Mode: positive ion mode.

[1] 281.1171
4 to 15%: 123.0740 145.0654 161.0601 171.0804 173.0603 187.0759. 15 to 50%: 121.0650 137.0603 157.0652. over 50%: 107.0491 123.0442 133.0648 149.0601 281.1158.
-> Composition C18H17O3+; not identified further. Eluted at 2.9 min.
Peak formulas, by exact mass: 281.1158: C18H17O3+ precursor; 187.0759: C12H11O2+ (C6H6O lost); 173.0603: C11H9O2+; 171.0804: C12H11O+; 161.0601: C10H9O2+; 157.0652: C11H9O+; 149.0601: C9H9O2+; 145.0654: C10H9O+; 137.0603: C8H9O2+; 133.0648: C9H9O+; 123.0442: C7H7O2+; 121.0650: C8H9O+; 107.0491: C7H7O+

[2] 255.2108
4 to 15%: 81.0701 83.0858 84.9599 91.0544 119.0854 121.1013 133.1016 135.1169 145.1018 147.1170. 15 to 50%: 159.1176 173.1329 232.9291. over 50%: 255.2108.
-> Composition C19H27+; not identified further. Eluted at 2.9 min.
Peak formulas, by exact mass: 255.2108: C19H27+ precursor; 173.1329: C13H17+ (C6H10 lost); 159.1176: C12H15+ (C7H12 lost); 147.1170: C11H15+; 145.1018: C11H13+; 135.1169: C10H15+; 133.1016: C10H13+; 121.1013: C9H13+; 119.0854: C9H11+; 91.0544: C7H7+; 83.0858: C6H11+; 81.0701: C6H9+
Possible structures for C19H30O2 [M+H-2H2O]+ (probability): CC12C=CCC1C1C(O)CC3CC(O)CCC3(C)C1CC2, p=0.07; CC12C=CC3C(CCC4CC(O)CCC43C)C1CCC2O, p=0.05; Cetadiol, CC12CCC3C(CC=C4CC(O)CCC43C)C1CC(O)C2, p=0.03; something else, p=0.85

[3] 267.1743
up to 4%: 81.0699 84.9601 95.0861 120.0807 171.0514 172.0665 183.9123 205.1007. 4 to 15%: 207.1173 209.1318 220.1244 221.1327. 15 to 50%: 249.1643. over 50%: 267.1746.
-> Composition C19H23O+; not identified further. Eluted at 2.9 min.
Peak formulas, by exact mass: 267.1746: C19H23O+ precursor; 249.1643: C19H21+ (H2O lost); 221.1327: C17H17+ (C2H6O lost); 220.1244: C17H16+•; 209.1318: C16H17+ (C3H6O lost); 207.1173: C16H15+ (C3H8O lost); 205.1007: C16H13+ (C3H10O lost); 95.0861: C7H11+; 81.0699: C6H9+

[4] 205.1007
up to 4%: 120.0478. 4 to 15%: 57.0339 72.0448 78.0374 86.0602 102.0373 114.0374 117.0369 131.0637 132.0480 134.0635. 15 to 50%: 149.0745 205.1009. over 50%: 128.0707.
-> Ion C8H17N2O2S+, likely [M+H]+ of C8H16N2O2S; structure open. Likely class: Carboxylic acids and derivatives. Eluted at 3.0 min.
Peak formulas, by exact mass: 205.1009: C8H17N2O2S+ precursor; 149.0745: C5H13N2OS+ (C3H4O lost); 134.0635: C5H12NOS+ (C3H5NO lost); 132.0480: C5H10NOS+ (C3H7NO lost); 131.0637: C5H11N2S+ (C3H6O2 lost); 128.0707: C6H10NO2+ (C2H7NS lost); 117.0369: C5H9OS+ (C3H8N2O lost); 114.0374: C5H8NS+ (C3H9NO2 lost); 102.0373: C4H8NS+; 86.0602: C4H8NO+; 78.0374: C2H8NS+; 72.0448: C3H6NO+; 57.0339: C3H5O+
Possible structures for C8H16N2O2S [M+H]+ (probability): CCC(=O)NCCC(=O)NCCS (in silico), p=0.10; something else, p=0.90

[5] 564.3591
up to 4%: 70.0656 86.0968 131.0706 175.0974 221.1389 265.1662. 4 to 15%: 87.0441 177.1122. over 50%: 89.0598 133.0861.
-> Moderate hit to dodecaethylene glycol, C(COCCOCCOCCOCCO)OCCOCCOCCOCCOCCOCCOCCO; C24H50O13 as [M+NH4]+. The formula is firmer than the structure. Belongs to Organic oxygen compounds > Organooxygen compounds. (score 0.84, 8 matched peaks). Eluted at 3.0 min.
Peak formulas, by exact mass: 221.1389: C10H21O5+; 177.1122: C8H17O4+; 175.0974: C8H15O4+; 133.0861: C6H13O3+; 131.0706: C6H11O3+; 89.0598: C4H9O2+; 87.0441: C4H7O2+

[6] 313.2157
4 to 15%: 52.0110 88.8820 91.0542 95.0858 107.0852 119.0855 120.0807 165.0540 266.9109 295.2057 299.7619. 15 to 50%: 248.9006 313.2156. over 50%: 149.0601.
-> Composition C21H29O2+; not identified further. Eluted at 3.0 min.
Peak formulas, by exact mass: 313.2156: C21H29O2+ precursor; 295.2057: C21H27O+ (H2O lost); 149.0601: C9H9O2+; 119.0855: C9H11+; 107.0852: C8H11+; 95.0858: C7H11+; 91.0542: C7H7+
Possible structures for C21H28O2 [M+H]+ (probability): CCCCCc1cc(O)c2c(c1)OC(C)(C1CC=C(C)C1)C=C2, p=0.08; C=CCCCc1cc(O)c2c(c1)OC(C)(C)C1CC=C(C)CC21, p=0.07; CCCCCc1cc(O)c2c(c1)OC1(C)CCC3=C1C2C3(C)C, p=0.05; C=C1C(C)CCC2=C(CCCC2(C)C)C1c1cc(O)ccc1O, p=0.05; something else, p=0.75

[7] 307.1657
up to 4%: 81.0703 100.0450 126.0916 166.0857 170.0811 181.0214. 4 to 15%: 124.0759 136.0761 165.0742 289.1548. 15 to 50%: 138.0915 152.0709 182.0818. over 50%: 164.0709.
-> Composition C16H23N2O4+; not identified further. Eluted at 3.0 min.
Peak formulas, by exact mass: 289.1548: C16H21N2O3+ (H2O lost); 182.0818: C9H12NO3+; 164.0709: C9H10NO2+; 152.0709: C8H10NO2+; 138.0915: C8H12NO+; 136.0761: C8H10NO+; 124.0759: C7H10NO+

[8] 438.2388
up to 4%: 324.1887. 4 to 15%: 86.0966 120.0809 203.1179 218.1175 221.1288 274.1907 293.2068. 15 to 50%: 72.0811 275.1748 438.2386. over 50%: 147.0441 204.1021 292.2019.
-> Formula C25H31N3O4, ion [M+H]+. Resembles Dicoumaroyl Spermidine (O=C(C=Cc1ccc(O)cc1)NCCCCNCCCNC(=O)C=Cc1ccc(O)cc1) but not peak for peak; possibly an isomer. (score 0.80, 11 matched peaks). Eluted at 3.0 min.
Peak formulas, by exact mass: 438.2386: C25H32N3O4+ precursor; 292.2019: C16H26N3O2+; 275.1748: C16H23N2O2+; 274.1907: C16H24N3O+; 221.1288: C12H17N2O2+; 204.1021: C12H14NO2+; 203.1179: C12H15N2O+; 147.0441: C9H7O2+; 72.0811: C4H10N+

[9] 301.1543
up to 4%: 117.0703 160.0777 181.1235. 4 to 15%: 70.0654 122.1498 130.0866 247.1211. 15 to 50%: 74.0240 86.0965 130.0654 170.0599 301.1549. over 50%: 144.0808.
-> Composition C17H21N2O3+; not identified further. Eluted at 3.0 min.
Peak formulas, by exact mass: 301.1549: C17H21N2O3+ precursor; 170.0599: C11H8NO+; 144.0808: C10H10N+; 130.0866: C6H12NO2+; 130.0654: C9H8N+; 86.0965: C5H12N+; 74.0240: C2H4NO2+; 70.0654: C4H8N+

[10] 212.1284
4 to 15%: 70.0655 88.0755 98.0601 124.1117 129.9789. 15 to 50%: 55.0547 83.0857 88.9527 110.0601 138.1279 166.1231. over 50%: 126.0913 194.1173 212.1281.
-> Composition C11H18NO3+; not identified further. Eluted at 3.0 min.
Peak formulas, by exact mass: 212.1281: C11H18NO3+ precursor; 194.1173: C11H16NO2+ (H2O lost); 166.1231: C10H16NO+ (CH2O2 lost); 138.1279: C9H16N+ (C2H2O3 lost); 126.0913: C7H12NO+ (C4H6O2 lost); 124.1117: C8H14N+ (C3H4O3 lost); 110.0601: C6H8NO+; 98.0601: C5H8NO+; 88.0755: C4H10NO+; 83.0857: C6H11+; 70.0655: C4H8N+; 55.0547: C4H7+

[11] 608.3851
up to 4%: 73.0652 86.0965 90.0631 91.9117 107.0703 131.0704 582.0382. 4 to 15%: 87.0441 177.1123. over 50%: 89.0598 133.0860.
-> Formula C26H54O14, ion [M+NH4]+. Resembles HO-PEG13-OH (OCCOCCOCCOCCOCCOCCOCCOCCOCCOCCOCCOCCOCCO) but not peak for peak; possibly an isomer. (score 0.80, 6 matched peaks). Eluted at 3.0 min.
Peak formulas, by exact mass: 177.1123: C8H17O4+; 133.0860: C6H13O3+; 89.0598: C4H9O2+; 87.0441: C4H7O2+; 73.0652: C4H9O+

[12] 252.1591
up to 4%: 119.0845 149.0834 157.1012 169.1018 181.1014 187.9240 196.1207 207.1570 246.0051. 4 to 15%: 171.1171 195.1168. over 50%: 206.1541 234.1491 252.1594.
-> Ion C14H22NO3+, likely [M+H]+ of C14H21NO3; structure open. Eluted at 3.0 min.
Peak formulas, by exact mass: 252.1594: C14H22NO3+ precursor; 234.1491: C14H20NO2+ (H2O lost); 206.1541: C13H20NO+ (CH2O2 lost); 181.1014: C14H13+ (H9NO3 lost); 171.1171: C13H15+ (CH7NO3 lost); 157.1012: C12H13+ (C2H9NO3 lost)
Possible structures for C14H21NO3 [M+H]+ (probability): CC(C)CC(NCCc1ccc(O)cc1)C(=O)O, p=0.10; 8-(5-hydroxy-6-methyl-2-pyridinyl)octanoic acid, Cc1nc(CCCCCCCC(=O)O)ccc1O, p=0.06; 2-[(2-hydroxy-2-phenylethyl)amino]-4-methylpentanoic acid, CC(C)CC(NCC(O)c1ccccc1)C(=O)O, p=0.05; something else, p=0.79

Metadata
Sample origin: Rattus norvegicus
MS platform: Q Exactive
Preparation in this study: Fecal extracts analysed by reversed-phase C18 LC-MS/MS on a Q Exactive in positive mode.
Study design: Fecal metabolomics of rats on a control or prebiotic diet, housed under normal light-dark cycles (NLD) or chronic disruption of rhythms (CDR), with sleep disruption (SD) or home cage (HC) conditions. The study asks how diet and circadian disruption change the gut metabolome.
Material: feces
Treatment: prebiotic diet
Setting: normal light-dark cycle
Data set: ONR Primary - Rat - fecal
